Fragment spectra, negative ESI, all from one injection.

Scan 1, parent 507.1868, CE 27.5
DOMINANT [above 50% of base peak] at m/z 199.0757 [C13H11O2-].
MINOR [5-20%] at m/z 200.0792.
TRACE [below 5%] at m/z 108.0205, 507.1834 [precursor].
-> Composition C25H31O11-; not identified further.

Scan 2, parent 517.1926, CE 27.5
DOMINANT [above 50% of base peak] at m/z 267.0719 [C8H10F3N4O3-], 517.1921 [precursor].
MAJOR [20-50%] at m/z 59.0125, 71.0125, 85.0282, 113.0232 [C3H3N3O2-•].
MINOR [5-20%] at m/z 75.0074, 87.0074, 89.0232, 99.0075, 249.0611 [C8H8F3N4O2-].
TRACE [below 5%] at m/z 57.0332, 72.9917 [F3O-], 73.0281, 95.0126, 101.0235, 103.0023, 115.0027, 117.0182, 129.0183, 149.0231, 161.0961, 161.1325, 175.0242, 187.1122, 191.0551, 205.1227, 207.0503, 223.1336, 268.0752, 269.0457, 341.1604, 355.1185, 457.1693, 499.1836 [C23H22F3N8O2- (loss of H2O)].
-> Best formula C23H25F3N8O3 as [M-H]-; not identified further.

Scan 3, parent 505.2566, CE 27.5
DOMINANT [above 50% of base peak] at m/z 277.2169 [C18H29O2-].
MAJOR [20-50%] at m/z 152.9948, 505.2567 [precursor].
MINOR [5-20%] at m/z 78.9577, 278.2205.
TRACE [below 5%] at m/z 59.0125, 227.0317, 245.0425.
-> Fragments are those of a lysophosphatidylglycerol. Mass fits LPG 18:3, C24H43O9P, as [M-H]-.

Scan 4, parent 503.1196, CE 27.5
DOMINANT [above 50% of base peak] at m/z 284.0323 [C15H8O6-•], 299.0558 [C16H11O6-].
MINOR [5-20%] at m/z 255.0295, 285.0360, 300.0592.
TRACE [below 5%] at m/z 256.0367, 283.0249, 297.0407.
-> C24H23O12-; most likely C24H24O12 as [M-H]-. No structure assigned. Likely class: Isoflavonoids.

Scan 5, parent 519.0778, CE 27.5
DOMINANT [above 50% of base peak] at m/z 285.0402 [C15H9O6-], 447.0930 [C21H19O11- (loss of C2O3)].
MAJOR [20-50%] at m/z 59.0125, 284.0326 [C15H8O6-•].
MINOR [5-20%] at m/z 151.0027, 191.0554 [C7H11O6-], 286.0436, 315.0149, 448.0961.
TRACE [below 5%] at m/z 71.0126, 83.0125, 85.0281, 93.0334, 107.0128, 109.0283, 121.0286, 133.0282, 149.0233, 152.0108, 173.0445, 175.0391, 178.9978, 256.0385, 271.0252, 287.0201, 297.0041, 475.0870, 519.0741 [precursor].
-> C23H19O14-; most likely C23H20O14 as [M-H]-. No structure assigned. Likely class: Flavonoids.
Structure candidates for C23H20O14 [M-H]-, most likely first: O=C(O)C(=O)OCC1OC(Oc2cc(O)c3c(=O)cc(-c4ccc(O)c(O)c4)oc3c2)C(O)C(O)C1O (in silico), p=0.11; not listed, p=0.89

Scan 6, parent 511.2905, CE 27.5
DOMINANT [above 50% of base peak] at m/z 209.1176 [C12H17O3-].
MAJOR [20-50%] at m/z 171.1017.
MINOR [5-20%] at m/z 83.0489, 210.1210, 227.1281 [C12H19O4-], 247.1337 [C15H19O3-].
TRACE [below 5%] at m/z 125.0962, 163.1120 [C11H15O-], 165.1276, 265.1440, 449.2540, 475.2675, 493.2804, 511.2882 [precursor].
-> C27H43O9-; most likely C27H44O9 as [M-H]-. No structure assigned. Likely class: Fatty Acyls.

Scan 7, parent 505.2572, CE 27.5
DOMINANT [above 50% of base peak] at m/z 277.2170 [C18H29O2-], 505.2570 [precursor].
MAJOR [20-50%] at m/z 78.9577, 152.9948.
MINOR [5-20%] at m/z 227.0318, 278.2206.
TRACE [below 5%] at m/z 59.0125, 96.9685, 171.0053.
-> lysophosphatidylglycerol; LPG 18:3; C24H43O9P; [M-H]-.

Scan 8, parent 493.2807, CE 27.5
DOMINANT [above 50% of base peak] at m/z 211.1332 [C12H19O3-].
MAJOR [20-50%] at m/z 207.1019 [C12H15O3-], 225.1126 [C12H17O4-], 475.2700 [C27H39O7- (loss of H2O)].
MINOR [5-20%] at m/z 59.0126, 70.0263, 109.0646, 125.0961, 163.1121 [C11H15O-], 183.1380, 185.1177 [C10H17O3-], 383.2226 [C24H31O4-], 401.2341 [C24H33O5- (loss of C3H8O3)], 493.2778 [precursor].
TRACE [below 5%] at m/z 57.0331, 83.0489, 95.0491, 97.0284, 125.0236, 171.1024 [C9H15O3-], 189.0912, 193.1232 [C12H17O2-], 212.1369, 221.1536, 247.1336, 249.1499, 281.1384, 299.1499 [C15H23O6-], 339.2339, 357.2444, 373.2379, 375.2151, 449.2544 [C25H37O7- (loss of C2H4O)], 457.2592 [C27H37O6- (loss of 2 H2O)], 476.2725.
-> Composition C27H41O8-; not identified further.

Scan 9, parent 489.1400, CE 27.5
DOMINANT [above 50% of base peak] at m/z 270.0531 [C15H10O5-•], 285.0765 [C16H13O5-].
MINOR [5-20%] at m/z 59.0125, 255.0295, 271.0567, 286.0800.
TRACE [below 5%] at m/z 136.0157, 137.0235, 226.0624, 227.0344, 241.0503, 253.0502, 269.0451, 284.0328.
-> C24H25O11-; most likely C24H26O11 as [M-H]-. No structure assigned. Likely class: Isoflavonoids.

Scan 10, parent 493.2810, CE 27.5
DOMINANT [above 50% of base peak] at m/z 211.1335 [C12H19O3-], 475.2697 [C27H39O7- (loss of H2O)], 493.2815 [precursor].
MAJOR [20-50%] at m/z 207.1021 [C12H15O3-], 383.2234 [C24H31O4-], 401.2343 [C24H33O5- (loss of C3H8O3)].
MINOR [5-20%] at m/z 59.0125, 97.0283, 109.0647, 125.0962, 163.1120, 171.1015, 183.1381, 185.1176 [C10H17O3-], 209.1178 [C12H17O3-], 221.1546 [C14H21O2-], 225.1126 [C12H17O4-], 237.1476, 247.1337 [C15H19O3-], 249.1496 [C15H21O3-], 339.2324 [C23H31O2-], 373.2398 [C23H33O4-], 419.2466, 447.2731, 457.2578, 476.2731.
TRACE [below 5%] at m/z 123.0802, 187.0974 [C9H15O4-], 201.1129, 223.1341 [C13H19O3-], 251.1278, 265.1433, 299.1499 [C15H23O6-], 365.2127, 405.8302, 449.2532.
-> Composition C27H41O8-; not identified further.

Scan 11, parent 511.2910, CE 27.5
DOMINANT [above 50% of base peak] at m/z 209.1177 [C12H17O3-].
MAJOR [20-50%] at m/z 171.1018.
MINOR [5-20%] at m/z 83.0490, 163.1121 [C11H15O-], 210.1214, 227.1285 [C12H19O4-], 247.1338 [C15H19O3-].
TRACE [below 5%] at m/z 59.0124, 125.0961, 135.0804, 165.1275, 183.1381, 211.1332 [C12H19O3-], 265.1447, 401.2341, 449.2547, 475.2695, 493.2813, 511.2912 [precursor].
-> C27H43O9-; most likely C27H44O9 as [M-H]-. No structure assigned. Likely class: Fatty Acyls.

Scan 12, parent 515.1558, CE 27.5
DOMINANT [above 50% of base peak] at m/z 353.1025 [C20H17O6-].
MAJOR [20-50%] at m/z 309.0402 [C17H9O6-], 352.0948 [C20H16O6-•].
MINOR [5-20%] at m/z 59.0125, 354.1061, 515.1549 [precursor].
TRACE [below 5%] at m/z 188.0107, 200.0108, 201.0183, 253.0503, 297.0403 [C16H9O6-], 298.0472, 310.0432, 330.0374.
-> C26H27O11-; most likely C26H28O11 as [M-H]-. No structure assigned. Likely class: Isoflavonoids.

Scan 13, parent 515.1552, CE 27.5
DOMINANT [above 50% of base peak] at m/z 353.1030 [C20H17O6-], 515.1558 [precursor].
MAJOR [20-50%] at m/z 309.0406 [C17H9O6-], 352.0952 [C20H16O6-•].
MINOR [5-20%] at m/z 297.0399 [C16H9O6-], 310.0451, 354.1062.
TRACE [below 5%] at m/z 59.0126, 147.0444, 175.0395, 188.0109, 201.0188, 253.0506, 270.0527, 281.0455, 285.0405, 298.0470, 325.1079.
-> C26H27O11-; most likely C26H28O11 as [M-H]-. No structure assigned.

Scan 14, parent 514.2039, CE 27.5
DOMINANT [above 50% of base peak] at m/z 141.0170, 514.2038 [precursor].
MAJOR [20-50%] at m/z 183.1383.
MINOR [5-20%] at m/z 59.0125, 71.0125, 85.0282, 97.0031, 98.0110, 111.0188, 113.0233, 142.0249, 153.0294, 161.0445 [C7H10FOS-], 165.1275, 227.1284, 304.0777 [C19H11FNO2-], 428.1918 [C22H27FN5OS- (loss of C2H2N2O2)], 471.1976 [C23H28FN6O2S- (loss of HNCO)], 496.1942 [C24H27FN7O2S- (loss of H2O)].
TRACE [below 5%] at m/z 57.0332, 61.9869, 69.0331, 73.0280, 83.0126, 93.0332, 99.0075, 99.0441, 101.0231, 109.0283, 119.0492, 137.0233, 163.0389, 173.0446 [C8H10FOS-], 261.0719, 285.0406, 470.2130.
-> Level 4: C24H30FN7O3S | [M-H]-.

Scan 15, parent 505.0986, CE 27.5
DOMINANT [above 50% of base peak] at m/z 271.0246, 300.0273 [C15H8O7-•], 505.0980 [precursor].
MAJOR [20-50%] at m/z 255.0295, 301.0344.
MINOR [5-20%] at m/z 151.0027, 160.0157, 175.0392, 178.9978, 243.0295 [C13H7O5-], 272.0292, 337.0923, 461.1470.
TRACE [below 5%] at m/z 107.0126, 108.0207, 121.0284, 132.0207, 134.0362, 163.0028, 193.0500, 226.0270, 227.0345 [C13H7O4-], 254.0215, 256.0334, 302.0382, 463.0889.
-> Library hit: Quercetin-3-O-glucosyl-6''-acetate; C23H22O13; [M-H]-; CC(=O)OCC1OC(Oc2c(-c3ccc(O)c(O)c3)oc3cc(O)cc(O)c3c2=O)C(O)C(O)C1O. Isomers are not excluded. Belongs to Phenylpropanoids and polyketides > Flavonoids. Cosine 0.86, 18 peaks.

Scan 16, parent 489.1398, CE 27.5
DOMINANT [above 50% of base peak] at m/z 270.0531 [C15H10O5-•], 285.0762 [C16H13O5-].
MINOR [5-20%] at m/z 59.0125, 255.0298, 271.0565, 284.0325, 285.0410 [C15H9O6-], 286.0797.
TRACE [below 5%] at m/z 71.0125, 109.0283, 124.0155, 133.0283, 137.0233, 161.0232, 227.0338, 241.0502, 253.0500, 269.0451 [C15H9O5-].
-> C24H25O11-; most likely C24H26O11 as [M-H]-. No structure assigned. Likely class: Isoflavonoids.

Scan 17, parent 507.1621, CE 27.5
DOMINANT [above 50% of base peak] at m/z 345.1088 [C17H17N2O6-].
MAJOR [20-50%] at m/z 132.0444.
MINOR [5-20%] at m/z 133.0525 [C8H7NO-•], 165.0422, 257.1292 [C15H17N2O2-], 283.1090 [C16H15N2O3-], 301.1193 [C16H17N2O4-], 315.1234 [C18H19O5-], 327.1257, 346.1125, 507.1640 [precursor].
TRACE [below 5%] at m/z 59.0124, 71.0125, 93.0331, 124.0757, 125.0236, 134.0601, 167.0343 [C8H7O4-], 173.0446, 177.0419, 178.0500, 191.0554, 209.0312 [C6H9O8-], 214.1230, 215.1180, 229.0980, 241.0983, 300.1003, 312.0994, 331.0667.
-> C23H27N2O11-; most likely C23H28N2O11 as [M-H]-. No structure assigned.

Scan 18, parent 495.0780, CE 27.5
DOMINANT [above 50% of base peak] at m/z 315.0145, 495.0775 [precursor].
MAJOR [20-50%] at m/z 151.0027, 178.9979, 271.0248, 287.0196, 299.0195.
MINOR [5-20%] at m/z 59.0125, 65.0019, 71.0125, 109.0283, 111.0074, 123.0078, 125.0234, 139.0027, 153.0185 [C7H5O4-], 161.0233, 168.0056, 175.0393 [C10H7O3-], 177.9901, 187.0393 [C11H7O3-], 199.0394 [C12H7O3-], 203.0343 [C11H7O4-], 215.0342, 231.0296 [C12H7O5-], 232.0370 [C12H8O5-•], 233.0450 [C12H9O5-], 243.0296 [C13H7O5-], 259.0242 [C13H7O6-], 288.0265, 289.0344, 332.0172 [C15H8O9-•], 333.0244 [C15H9O9-], 395.0989 [C18H19O10- (loss of C3O4)], 462.0807, 477.0672 [C21H17O13- (loss of H2O)].
-> C21H19O14-; most likely C21H20O14 as [M-H]-. No structure assigned.

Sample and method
Organism listed for the study: Wisteria sinensis
Mass spectrometer: Q Exactive
Study: Reference metabolome of Wisteria sinensis, several tissues, redundant spectra removed
